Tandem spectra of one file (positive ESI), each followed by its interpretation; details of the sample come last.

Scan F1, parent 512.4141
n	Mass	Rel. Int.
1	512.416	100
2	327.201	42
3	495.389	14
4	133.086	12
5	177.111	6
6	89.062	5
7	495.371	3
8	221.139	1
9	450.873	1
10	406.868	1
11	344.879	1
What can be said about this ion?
Fragments: 495.389 C26H55O8+, 327.201 C14H31O8+, 177.111 C8H17O4+, 133.086 C6H13O3+. Likely formula C26H54O8 ([M+NH4]+, ion C26H58NO8+). RT 7 s.
Ranked candidates for C26H54O8 [M+NH4]+: 14% Dodecylheptaglycol, CCCCCCCCCCCCOCCOCCOCCOCCOCCOCCOCCO | 7% CCCCCCCCCCC(C)OCCOCCOCCOCCOCCOCCOCCO (in silico) | 6% CCCCCCCC(CCCC)OCCOCCOCCOCCOCCOCCOCCO | 73% something else

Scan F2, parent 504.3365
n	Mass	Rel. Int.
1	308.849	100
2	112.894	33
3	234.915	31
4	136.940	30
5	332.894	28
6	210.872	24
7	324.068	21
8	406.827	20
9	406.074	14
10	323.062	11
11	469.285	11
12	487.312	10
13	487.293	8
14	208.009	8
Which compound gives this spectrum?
Not annotated. RT 23 s.

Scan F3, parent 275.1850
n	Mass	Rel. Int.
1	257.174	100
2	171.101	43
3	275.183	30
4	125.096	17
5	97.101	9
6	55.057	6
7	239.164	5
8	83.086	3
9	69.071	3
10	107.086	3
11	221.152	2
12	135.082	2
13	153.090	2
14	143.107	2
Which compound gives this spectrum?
Likely formula C14H26O5 ([M+H]+, ion C14H27O5+). RT 24 s.
Ranked candidates for C14H26O5 [M+H]+: 45% neopentyl glycol azelate, CC(C)(CO)COC(=O)CCCCCCCC(=O)O | 12% 9-(5-hydroxypentoxy)-9-oxononanoic acid, O=C(O)CCCCCCCC(=O)OCCCCCO | 43% something else

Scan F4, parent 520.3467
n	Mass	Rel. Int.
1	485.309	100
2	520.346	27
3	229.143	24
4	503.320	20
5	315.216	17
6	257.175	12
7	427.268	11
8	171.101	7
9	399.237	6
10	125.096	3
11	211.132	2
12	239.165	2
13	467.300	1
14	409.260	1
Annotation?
Fragment formulas: 503.320 C26H47O9+, 485.309 C26H45O8+, 427.268 C23H39O7+, 315.216 C17H31O5+, 257.175 C14H25O4+, 229.143 C12H21O4+. Likely formula C26H46O9 ([M+NH4]+, ion C26H50NO9+). Class: Hydroxy acids and derivatives. RT 28 s.
Ranked candidates for C26H46O9 [M+NH4]+: 15% O=C(O)CCCCCCCC(=O)OCCCCCOC(=O)CCCCCCCC(=O)OCCCO (in silico) | 85% something else

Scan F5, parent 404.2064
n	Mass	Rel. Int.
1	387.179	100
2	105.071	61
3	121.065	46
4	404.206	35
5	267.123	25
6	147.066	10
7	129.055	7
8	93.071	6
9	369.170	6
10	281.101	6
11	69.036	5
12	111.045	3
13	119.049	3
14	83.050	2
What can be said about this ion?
Fragment formulas: 387.179 C22H27O6+, 267.123 C14H19O5+, 147.066 C6H11O4+, 129.055 C6H9O3+, 121.065 C8H9O+, 105.071 C8H9+. Likely formula C22H26O6 ([M+NH4]+, ion C22H30NO6+). RT 30 s.
Ranked candidates for C22H26O6 [M+NH4]+: 47% Cc1ccc(C2OC3COC(c4ccc(C)cc4)OC3C(C(O)CO)O2)cc1 | 6% Cc1cccc(C2OC3COC(c4cccc(C)c4)OC3C(C(O)CO)O2)c1 | 5% Cc1ccccc1C1OC2COC(c3ccccc3C)OC2C(C(O)CO)O1 | 4% Cc1ccc(C2OCC(C3OC(c4ccc(C)cc4)OC3C(O)CO)O2)cc1 | 38% something else

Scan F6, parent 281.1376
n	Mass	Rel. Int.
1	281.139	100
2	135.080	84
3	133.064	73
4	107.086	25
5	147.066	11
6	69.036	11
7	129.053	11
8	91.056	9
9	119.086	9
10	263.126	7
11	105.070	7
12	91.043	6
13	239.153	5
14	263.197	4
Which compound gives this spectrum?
Composition C15H21O5+; not identified further. RT 45 s.

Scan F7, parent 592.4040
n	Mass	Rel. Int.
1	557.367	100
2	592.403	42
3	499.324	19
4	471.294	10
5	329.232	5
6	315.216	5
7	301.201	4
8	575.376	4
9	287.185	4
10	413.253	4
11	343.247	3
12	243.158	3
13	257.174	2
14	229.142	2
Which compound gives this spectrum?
No annotation. RT 55 s.

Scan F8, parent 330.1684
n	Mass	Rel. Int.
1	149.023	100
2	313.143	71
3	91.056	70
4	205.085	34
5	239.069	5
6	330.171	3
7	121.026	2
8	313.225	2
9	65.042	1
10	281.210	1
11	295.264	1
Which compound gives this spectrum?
[M+NH4]+ of C19H20O4: Benzyl butyl phthalate, CCCCOC(=O)c1ccccc1C(=O)OCc1ccccc1, or an isomer much like it. RT 66 s.
Ranked candidates for C19H20O4 [M+NH4]+: 99% Benzyl butyl phthalate, CCCCOC(=O)c1ccccc1C(=O)OCc1ccccc1 | 1% something else

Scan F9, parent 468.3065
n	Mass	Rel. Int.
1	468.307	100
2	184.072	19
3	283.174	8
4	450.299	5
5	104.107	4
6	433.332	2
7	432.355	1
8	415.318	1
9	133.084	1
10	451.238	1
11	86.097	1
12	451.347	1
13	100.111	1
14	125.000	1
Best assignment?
lysophosphatidylcholine; LPC 14:0; C22H46NO7P; [M+H]+. RT 66 s.

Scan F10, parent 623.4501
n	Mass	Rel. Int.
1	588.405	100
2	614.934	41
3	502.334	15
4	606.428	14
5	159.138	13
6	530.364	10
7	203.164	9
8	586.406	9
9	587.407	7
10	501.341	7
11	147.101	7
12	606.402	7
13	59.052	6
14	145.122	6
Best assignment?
Unassigned. RT 69 s.

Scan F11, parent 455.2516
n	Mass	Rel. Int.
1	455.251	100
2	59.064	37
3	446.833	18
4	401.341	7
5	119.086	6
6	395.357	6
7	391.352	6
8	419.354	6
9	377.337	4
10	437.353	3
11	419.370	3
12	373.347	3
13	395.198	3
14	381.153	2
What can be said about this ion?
Unknown. RT 71 s.

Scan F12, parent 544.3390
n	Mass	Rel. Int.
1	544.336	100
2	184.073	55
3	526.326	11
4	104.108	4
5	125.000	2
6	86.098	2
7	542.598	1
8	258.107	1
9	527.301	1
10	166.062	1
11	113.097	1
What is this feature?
LPC 20:4, C28H50NO7P, [M+H]+; lysophosphatidylcholine by its class-specific fragments. The chain is known only by its carbons and double bonds. RT 74 s.

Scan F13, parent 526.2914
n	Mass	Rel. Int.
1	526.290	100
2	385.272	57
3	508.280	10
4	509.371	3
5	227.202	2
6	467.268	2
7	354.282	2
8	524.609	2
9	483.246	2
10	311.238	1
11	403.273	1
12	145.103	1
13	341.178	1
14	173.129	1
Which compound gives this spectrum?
Fragments are those of a lysophosphatidylethanolamine. Mass fits LPE 22:6, C27H44NO7P, as [M+H]+. The chain is known only by its carbons and double bonds. RT 77 s.

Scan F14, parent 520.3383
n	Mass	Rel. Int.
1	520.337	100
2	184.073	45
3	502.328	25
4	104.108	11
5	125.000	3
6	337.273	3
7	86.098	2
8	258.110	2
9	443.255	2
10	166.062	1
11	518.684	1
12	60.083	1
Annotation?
lysophosphatidylcholine; LPC 18:2; C26H50NO7P; [M+H]+. The chain is known only by its carbons and double bonds. RT 84 s.

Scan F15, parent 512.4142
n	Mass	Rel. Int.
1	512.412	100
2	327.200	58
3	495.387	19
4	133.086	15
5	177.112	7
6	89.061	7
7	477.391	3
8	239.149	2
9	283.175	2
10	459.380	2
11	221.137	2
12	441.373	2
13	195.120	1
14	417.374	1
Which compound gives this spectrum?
Assigned ions: 495.387 C26H55O8+, 327.200 C14H31O8+. Likely formula C26H54O8 ([M+NH4]+, ion C26H58NO8+). RT 96 s.
Ranked candidates for C26H54O8 [M+NH4]+: 14% Dodecylheptaglycol, CCCCCCCCCCCCOCCOCCOCCOCCOCCOCCOCCO | 7% CCCCCCCCCCC(C)OCCOCCOCCOCCOCCOCCOCCO (in silico) | 6% CCCCCCCC(CCCC)OCCOCCOCCOCCOCCOCCOCCO | 73% something else

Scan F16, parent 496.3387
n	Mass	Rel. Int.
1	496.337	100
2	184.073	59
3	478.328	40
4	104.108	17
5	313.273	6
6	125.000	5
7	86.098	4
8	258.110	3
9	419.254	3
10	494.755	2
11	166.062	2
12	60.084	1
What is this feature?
Main product ions: 478.328 C24H49NO6P+, 184.073 C5H15NO4P+, 104.108 C5H14NO+. Lipid: LPC 16:0 (C24H50NO7P, [M+H]+). RT 99 s.

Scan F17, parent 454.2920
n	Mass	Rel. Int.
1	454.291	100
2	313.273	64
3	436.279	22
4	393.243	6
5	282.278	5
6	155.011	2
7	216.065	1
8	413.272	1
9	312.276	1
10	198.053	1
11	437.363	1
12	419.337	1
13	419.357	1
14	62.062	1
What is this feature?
Fragments: 313.273 C19H37O3+, 282.278 C18H36NO+. Level 3: LPE 16:0 | C21H44NO7P | [M+H]+. Branching and the place of the chain on the backbone are not determined. RT 102 s.

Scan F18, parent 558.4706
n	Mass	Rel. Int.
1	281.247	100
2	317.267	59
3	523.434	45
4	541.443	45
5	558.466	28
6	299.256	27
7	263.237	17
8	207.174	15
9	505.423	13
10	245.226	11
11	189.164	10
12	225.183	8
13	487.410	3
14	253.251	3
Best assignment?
Peaks explained: 317.267 C18H37O4+, 281.247 C18H33O2+. Ion formula probably C32H64NO6+. RT 102 s.

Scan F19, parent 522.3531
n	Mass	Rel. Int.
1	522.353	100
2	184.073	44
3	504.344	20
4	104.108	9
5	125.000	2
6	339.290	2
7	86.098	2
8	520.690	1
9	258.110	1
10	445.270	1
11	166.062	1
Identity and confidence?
Level 3: LPC 18:1 | C26H52NO7P | [M+H]+. The chain is known only by its carbons and double bonds. RT 106 s.

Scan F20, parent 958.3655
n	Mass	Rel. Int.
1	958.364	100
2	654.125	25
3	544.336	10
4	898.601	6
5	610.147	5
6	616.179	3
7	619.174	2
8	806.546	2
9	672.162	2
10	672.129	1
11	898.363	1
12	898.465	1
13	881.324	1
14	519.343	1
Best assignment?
No confident match or formula. RT 108 s.

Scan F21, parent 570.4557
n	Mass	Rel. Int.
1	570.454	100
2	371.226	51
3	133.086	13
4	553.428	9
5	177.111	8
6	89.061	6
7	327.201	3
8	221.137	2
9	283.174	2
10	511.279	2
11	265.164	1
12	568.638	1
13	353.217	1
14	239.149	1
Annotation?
Likely formula C29H60O9 ([M+NH4]+, ion C29H64NO9+). RT 118 s.
Ranked candidates for C29H60O9 [M+NH4]+: 23% CCCCCCCCCCCC(C)OCCOCCOCCOCCOCCOCCOCCOCCO | 6% CCCCCCCCCCCCCOCCOCCOCCOCCOCCOCCOCCOCCO | 3% CCCCCCC(CCCCCC)OCCOCCOCCOCCOCCOCCOCCOCCO (in silico) | 68% something else

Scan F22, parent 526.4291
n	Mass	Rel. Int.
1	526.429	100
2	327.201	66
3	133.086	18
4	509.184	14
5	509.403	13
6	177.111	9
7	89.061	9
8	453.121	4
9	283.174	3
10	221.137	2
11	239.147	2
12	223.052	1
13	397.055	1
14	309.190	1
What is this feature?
Likely formula C27H56O8 ([M+NH4]+, ion C27H60NO8+). RT 120 s.

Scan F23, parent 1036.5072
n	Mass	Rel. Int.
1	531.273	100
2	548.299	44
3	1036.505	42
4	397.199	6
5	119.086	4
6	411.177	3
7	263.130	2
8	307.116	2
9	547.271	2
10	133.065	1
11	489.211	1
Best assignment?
No annotation. RT 125 s.

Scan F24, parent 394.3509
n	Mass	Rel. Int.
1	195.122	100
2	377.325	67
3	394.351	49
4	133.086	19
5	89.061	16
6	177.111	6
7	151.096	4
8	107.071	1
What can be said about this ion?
Likely formula C21H44O5 ([M+NH4]+, ion C21H48NO5+). RT 127 s.
Ranked candidates for C21H44O5 [M+NH4]+: 26% 2-[2-[2-(2-tridecoxyethoxy)ethoxy]ethoxy]ethanol, CCCCCCCCCCCCCOCCOCCOCCOCCO | 3% 2-[2-[2-[2-(11-methyldodecoxy)ethoxy]ethoxy]ethoxy]ethanol, CC(C)CCCCCCCCCCOCCOCCOCCOCCO | 71% something else

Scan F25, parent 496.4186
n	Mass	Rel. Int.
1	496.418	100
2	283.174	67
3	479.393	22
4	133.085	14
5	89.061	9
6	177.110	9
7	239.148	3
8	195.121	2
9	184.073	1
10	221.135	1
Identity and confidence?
Likely formula C26H54O7 ([M+NH4]+, ion C26H58NO7+). Class: Organooxygen compounds. RT 147 s.
Ranked candidates for C26H54O7 [M+NH4]+: 30% 3,6,9,12,15,18-Hexaoxadotriacontan-1-ol, CCCCCCCCCCCCCCOCCOCCOCCOCCOCCOCCO | 7% CCCCCCCCCCCCC(C)OCCOCCOCCOCCOCCOCCO (in silico) | 63% something else

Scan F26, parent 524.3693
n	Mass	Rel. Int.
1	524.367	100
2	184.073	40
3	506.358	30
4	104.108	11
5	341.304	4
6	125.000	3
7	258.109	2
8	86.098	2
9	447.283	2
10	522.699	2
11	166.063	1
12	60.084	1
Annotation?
Fragments are those of a lysophosphatidylcholine. Mass fits LPC 18:0, C26H54NO7P, as [M+H]+. The spectrum gives chain length, not branching or attachment site. RT 147 s.

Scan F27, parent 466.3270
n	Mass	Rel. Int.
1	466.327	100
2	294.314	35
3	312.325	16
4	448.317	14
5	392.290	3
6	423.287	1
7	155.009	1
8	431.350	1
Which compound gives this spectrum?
Likely formula C23H48NO6P ([M+H]+, ion C23H49NO6P+). Class: Glycerophospholipids. RT 174 s.

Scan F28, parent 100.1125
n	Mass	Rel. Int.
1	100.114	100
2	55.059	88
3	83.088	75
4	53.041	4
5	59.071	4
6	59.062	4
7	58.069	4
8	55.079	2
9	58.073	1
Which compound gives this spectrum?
Unassigned. RT 180 s.

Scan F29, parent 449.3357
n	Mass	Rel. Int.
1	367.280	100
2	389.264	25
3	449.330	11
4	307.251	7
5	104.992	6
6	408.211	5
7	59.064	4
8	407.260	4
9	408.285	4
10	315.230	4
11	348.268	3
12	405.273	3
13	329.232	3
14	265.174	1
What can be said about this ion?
Not annotated. RT 187 s.

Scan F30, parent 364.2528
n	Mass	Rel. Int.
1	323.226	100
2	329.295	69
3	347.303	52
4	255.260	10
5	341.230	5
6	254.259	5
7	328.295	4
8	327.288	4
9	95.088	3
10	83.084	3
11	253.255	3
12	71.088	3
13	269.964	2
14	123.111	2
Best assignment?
No confident match or formula. RT 188 s.

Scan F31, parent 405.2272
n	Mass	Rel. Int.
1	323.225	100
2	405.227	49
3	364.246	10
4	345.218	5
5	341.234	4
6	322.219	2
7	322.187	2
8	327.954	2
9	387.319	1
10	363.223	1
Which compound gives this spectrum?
No annotation. RT 189 s.

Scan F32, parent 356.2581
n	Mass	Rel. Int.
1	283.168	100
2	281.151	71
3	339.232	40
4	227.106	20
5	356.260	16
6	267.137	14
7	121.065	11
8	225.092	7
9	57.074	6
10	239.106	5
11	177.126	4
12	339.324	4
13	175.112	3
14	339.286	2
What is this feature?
Composition C23H34NO2+; not identified further. RT 199 s.

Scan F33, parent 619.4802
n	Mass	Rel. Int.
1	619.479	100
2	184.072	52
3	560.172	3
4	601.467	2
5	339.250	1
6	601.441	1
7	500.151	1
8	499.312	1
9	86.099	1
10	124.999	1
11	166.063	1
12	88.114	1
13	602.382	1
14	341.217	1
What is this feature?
[M+H]+ of SM 28:1;O2, C33H67N2O6P (rule-based lipid annotation). Only the total of carbons and double bonds is known. RT 215 s.

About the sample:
Species: Homo sapiens
Method: positive mode
Clinical group: control (non-SIDS death)
Material: postmortem serum
Study: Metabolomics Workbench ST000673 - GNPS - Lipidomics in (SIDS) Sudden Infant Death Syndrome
